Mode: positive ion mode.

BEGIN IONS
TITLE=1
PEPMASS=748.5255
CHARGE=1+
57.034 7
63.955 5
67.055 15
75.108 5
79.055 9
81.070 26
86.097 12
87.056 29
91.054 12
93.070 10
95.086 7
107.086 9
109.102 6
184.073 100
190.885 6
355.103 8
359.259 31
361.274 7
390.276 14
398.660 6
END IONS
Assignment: The ion is C43H75NO7P+. Likely class: Glycerophospholipids. (p = 1.00). Retention 1116 s.

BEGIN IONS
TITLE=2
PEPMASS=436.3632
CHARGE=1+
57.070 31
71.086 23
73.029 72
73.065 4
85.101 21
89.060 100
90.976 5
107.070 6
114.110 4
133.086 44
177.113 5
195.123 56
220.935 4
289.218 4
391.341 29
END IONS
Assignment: C23H50NO6+; most likely C23H46O6 as [M+NH4]+. No structure assigned. Likely class: Carboxylic acids and derivatives. (p = 0.90). Retention 1051 s.
Possible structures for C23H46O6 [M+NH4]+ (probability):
CCCCCCCCCCCCCCOCCOCCOCCOCCOC=O (in silico): 0.21
none of these: 0.79

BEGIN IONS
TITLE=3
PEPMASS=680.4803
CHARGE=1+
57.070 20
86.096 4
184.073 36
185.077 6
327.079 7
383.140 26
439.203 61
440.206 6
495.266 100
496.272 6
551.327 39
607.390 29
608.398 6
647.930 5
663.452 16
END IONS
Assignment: The ion is C42H67NO4P+. Likely class: Organic phosphoric acids and derivatives. (p = 0.94). Retention 1104 s.

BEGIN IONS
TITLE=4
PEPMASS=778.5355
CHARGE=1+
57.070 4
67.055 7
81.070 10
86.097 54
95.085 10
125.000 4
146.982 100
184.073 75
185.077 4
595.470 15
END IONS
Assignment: C42H78NNaO8P+; most likely C42H78NO8P as [M+Na]+. No structure assigned. Likely class: Glycerophospholipids. (p = 0.96). Retention 1110 s.

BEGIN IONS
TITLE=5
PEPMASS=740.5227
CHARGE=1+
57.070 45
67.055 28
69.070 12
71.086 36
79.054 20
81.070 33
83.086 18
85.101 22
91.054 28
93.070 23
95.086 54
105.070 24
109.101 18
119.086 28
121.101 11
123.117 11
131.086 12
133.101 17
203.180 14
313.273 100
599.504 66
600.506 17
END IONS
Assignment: The ion is C41H75NO8P+. (p = 1.00). Retention 1159 s.

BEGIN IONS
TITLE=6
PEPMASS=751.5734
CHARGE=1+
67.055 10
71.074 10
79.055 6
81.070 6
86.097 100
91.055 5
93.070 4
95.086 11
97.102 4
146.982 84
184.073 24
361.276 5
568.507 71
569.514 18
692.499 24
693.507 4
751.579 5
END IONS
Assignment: C41H81N2NaO6P+; most likely C41H81N2O6P as [M+Na]+. No structure assigned. (p = 0.96). Retention 1098 s.

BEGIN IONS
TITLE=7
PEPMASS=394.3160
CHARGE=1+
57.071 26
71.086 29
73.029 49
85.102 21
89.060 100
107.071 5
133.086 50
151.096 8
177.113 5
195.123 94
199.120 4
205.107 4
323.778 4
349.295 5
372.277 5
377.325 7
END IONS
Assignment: C20H44NO6+; most likely C20H40O6 as [M+NH4]+. No structure assigned. Likely class: Carboxylic acids and derivatives. (p = 0.96). Retention 866 s.

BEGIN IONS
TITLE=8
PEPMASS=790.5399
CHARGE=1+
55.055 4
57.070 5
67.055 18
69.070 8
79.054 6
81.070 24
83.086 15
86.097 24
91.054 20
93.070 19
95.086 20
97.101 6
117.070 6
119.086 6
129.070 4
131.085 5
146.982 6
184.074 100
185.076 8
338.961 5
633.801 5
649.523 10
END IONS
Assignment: The ion is C45H77NO8P+. Likely class: Glycerophospholipids. (p = 1.00). Retention 1122 s.

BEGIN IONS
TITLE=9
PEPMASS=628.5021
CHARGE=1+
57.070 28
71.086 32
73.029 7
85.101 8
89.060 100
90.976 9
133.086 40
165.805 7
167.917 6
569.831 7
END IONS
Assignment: C32H70NO10+; most likely C32H66O10 as [M+NH4]+. No structure assigned. (p = 0.93). Retention 926 s.
Possible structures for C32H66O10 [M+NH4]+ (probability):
CCCCCCCCCCCCCCOCCOCCOCCOCCOCCOCCOCCOCCOCCO: 0.50
none of these: 0.50

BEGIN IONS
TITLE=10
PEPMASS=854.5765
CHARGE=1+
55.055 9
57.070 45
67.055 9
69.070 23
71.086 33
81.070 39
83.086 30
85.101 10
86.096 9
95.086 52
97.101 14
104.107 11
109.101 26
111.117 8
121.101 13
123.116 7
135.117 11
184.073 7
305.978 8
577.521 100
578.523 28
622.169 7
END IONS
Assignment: [M+NH4]+ of PI 34:1, C43H81O13P. (p = 0.95). Retention 1107 s.

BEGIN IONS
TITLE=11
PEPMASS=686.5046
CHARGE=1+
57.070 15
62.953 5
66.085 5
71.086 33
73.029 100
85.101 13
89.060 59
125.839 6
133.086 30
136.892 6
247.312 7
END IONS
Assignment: C34H72NO12+; most likely C34H68O12 as [M+NH4]+. No structure assigned. Likely class: Carboxylic acids and derivatives. (p = 0.97). Retention 946 s.
Possible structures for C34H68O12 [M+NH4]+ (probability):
CCCCCCCCCCCCCOCCOCCOCCOCCOCCOCCOCCOCCOCCOCCC(=O)O: 0.17
CCCCCCCCCCCCCOCCOCCOCCOCCOCCOCCOCCOCCOCCOCCOC=O (in silico): 0.12
none of these: 0.71

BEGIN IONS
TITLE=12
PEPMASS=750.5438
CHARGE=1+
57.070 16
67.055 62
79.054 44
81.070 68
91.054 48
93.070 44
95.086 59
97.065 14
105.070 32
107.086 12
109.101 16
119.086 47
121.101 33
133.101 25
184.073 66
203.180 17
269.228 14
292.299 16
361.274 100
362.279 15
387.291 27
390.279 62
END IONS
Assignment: The ion is C43H77NO7P+. Likely class: Glycerophospholipids. (p = 1.00). Retention 1017 s.

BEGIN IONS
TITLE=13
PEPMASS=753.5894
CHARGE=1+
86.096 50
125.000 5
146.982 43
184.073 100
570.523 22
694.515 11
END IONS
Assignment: The ion is C41H83N2NaO6P+. (p = 0.91). Retention 1131 s.

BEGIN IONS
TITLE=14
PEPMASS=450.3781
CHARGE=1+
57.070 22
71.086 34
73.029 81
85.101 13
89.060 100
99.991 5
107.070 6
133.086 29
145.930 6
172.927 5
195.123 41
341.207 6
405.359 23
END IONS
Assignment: C24H52NO6+; most likely C24H48O6 as [M+NH4]+. No structure assigned. Likely class: Carboxylic acids and derivatives. (p = 0.98). Retention 1104 s.
Possible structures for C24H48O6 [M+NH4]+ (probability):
CCCCCCCCCCCCCCCOCCOCCOCCOCCOC=O (in silico): 0.20
none of these: 0.80

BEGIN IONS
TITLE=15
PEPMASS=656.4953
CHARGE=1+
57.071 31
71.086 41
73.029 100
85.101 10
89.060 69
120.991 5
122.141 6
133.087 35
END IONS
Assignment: C33H70NO11+; most likely C33H66O11 as [M+NH4]+. No structure assigned. (p = 0.93). Retention 1011 s.
Possible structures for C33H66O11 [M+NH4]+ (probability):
CCCCCCCCCCCCCOCCOCCOCCOCCOCCOCCOCCOCCOCCC(=O)OC: 0.05
CCCCCCCCCCCCCOCCOCCOCCOCCOCCOCCOCCOCCOCCOC(C)=O: 0.05
CCCCCCCCCCOCCOCCOCCOCCOCCOCCOCCOCCOCCC(=O)OC(C)(C)C: 0.03
none of these: 0.87

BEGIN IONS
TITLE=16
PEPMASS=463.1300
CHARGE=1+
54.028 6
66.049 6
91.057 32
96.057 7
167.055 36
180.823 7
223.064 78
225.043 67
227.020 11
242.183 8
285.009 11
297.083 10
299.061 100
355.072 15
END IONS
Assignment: The ion is C23H22F3N2O3S+. (p = 0.99). Retention 910 s.

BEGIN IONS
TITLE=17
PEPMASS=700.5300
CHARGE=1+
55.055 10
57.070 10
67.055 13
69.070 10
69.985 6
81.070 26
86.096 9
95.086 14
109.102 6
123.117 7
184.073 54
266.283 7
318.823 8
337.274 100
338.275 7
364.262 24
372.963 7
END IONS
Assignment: The ion is C39H75NO7P+. Likely class: Glycerophospholipids. (p = 1.00). Retention 1084 s.

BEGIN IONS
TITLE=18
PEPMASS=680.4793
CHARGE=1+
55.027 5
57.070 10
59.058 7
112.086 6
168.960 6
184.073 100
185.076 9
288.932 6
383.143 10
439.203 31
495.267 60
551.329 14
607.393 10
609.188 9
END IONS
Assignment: The ion is C42H67NO4P+. Another ion of the same compound would help confirm this. (p = 0.92). Retention 1082 s.

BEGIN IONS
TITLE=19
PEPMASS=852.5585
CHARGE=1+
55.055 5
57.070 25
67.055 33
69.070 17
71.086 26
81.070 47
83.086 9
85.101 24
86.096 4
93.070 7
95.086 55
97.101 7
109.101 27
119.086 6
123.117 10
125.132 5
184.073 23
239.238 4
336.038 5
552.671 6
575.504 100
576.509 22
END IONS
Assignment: The ion is C43H83NO13P+. Likely class: Glycerophospholipids. (p = 0.97). Retention 1158 s.

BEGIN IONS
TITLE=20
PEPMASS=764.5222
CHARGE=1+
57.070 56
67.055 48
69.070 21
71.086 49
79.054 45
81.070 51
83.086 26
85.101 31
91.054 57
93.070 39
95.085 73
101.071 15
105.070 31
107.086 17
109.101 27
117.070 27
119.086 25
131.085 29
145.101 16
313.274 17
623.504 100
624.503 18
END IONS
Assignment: [M+H]+ of PE 38:6, C43H74NO8P. (p = 0.97). Retention 1085 s.

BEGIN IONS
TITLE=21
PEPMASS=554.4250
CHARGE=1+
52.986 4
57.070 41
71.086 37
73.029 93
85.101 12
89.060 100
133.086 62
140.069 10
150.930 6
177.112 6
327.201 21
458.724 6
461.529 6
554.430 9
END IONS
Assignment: C28H60NO9+; most likely C28H56O9 as [M+NH4]+. No structure assigned. (p = 0.98). Retention 967 s.
Possible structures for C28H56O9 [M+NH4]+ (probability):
CCCCCCCCCCCCCC(=O)OCCOCCOCCOCCOCCOCCOCCO: 0.25
none of these: 0.75

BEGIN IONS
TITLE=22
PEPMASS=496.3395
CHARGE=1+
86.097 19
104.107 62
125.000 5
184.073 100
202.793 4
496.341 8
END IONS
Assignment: The ion is C24H51NO7P+. Likely class: Glycerophospholipids. (p = 1.00). Retention 641 s.

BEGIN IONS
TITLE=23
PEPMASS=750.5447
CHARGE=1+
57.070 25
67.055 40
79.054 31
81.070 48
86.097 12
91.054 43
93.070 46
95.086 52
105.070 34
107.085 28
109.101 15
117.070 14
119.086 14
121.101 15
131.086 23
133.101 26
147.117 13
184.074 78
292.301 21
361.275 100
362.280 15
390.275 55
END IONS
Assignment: The ion is C43H77NO7P+. Likely class: Glycerophospholipids. (p = 1.00). Retention 996 s.

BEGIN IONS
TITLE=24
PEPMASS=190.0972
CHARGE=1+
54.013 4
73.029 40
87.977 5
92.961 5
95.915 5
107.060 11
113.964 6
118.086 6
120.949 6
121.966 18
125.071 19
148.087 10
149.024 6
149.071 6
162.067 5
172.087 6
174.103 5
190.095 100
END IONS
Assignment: The ion is C10H12N3O+. (p = 0.99). Retention 1071 s.
Possible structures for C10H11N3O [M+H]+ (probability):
Cc1cc(C)n2c(=O)cc(C)nc2n1 (in silico): 0.12
none of these: 0.88

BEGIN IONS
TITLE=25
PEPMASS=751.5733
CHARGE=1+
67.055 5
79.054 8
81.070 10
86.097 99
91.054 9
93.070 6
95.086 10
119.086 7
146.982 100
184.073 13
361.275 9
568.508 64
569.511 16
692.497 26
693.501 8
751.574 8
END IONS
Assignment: C41H81N2NaO6P+; most likely C41H81N2O6P as [M+Na]+. No structure assigned. Likely class: Sphingolipids. (p = 0.96). Retention 1077 s.

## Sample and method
Mass spectrometer: Q-Exactive plus
Study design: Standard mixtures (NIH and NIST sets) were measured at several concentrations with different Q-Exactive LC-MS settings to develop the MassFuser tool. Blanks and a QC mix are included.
Run type: blank
Project: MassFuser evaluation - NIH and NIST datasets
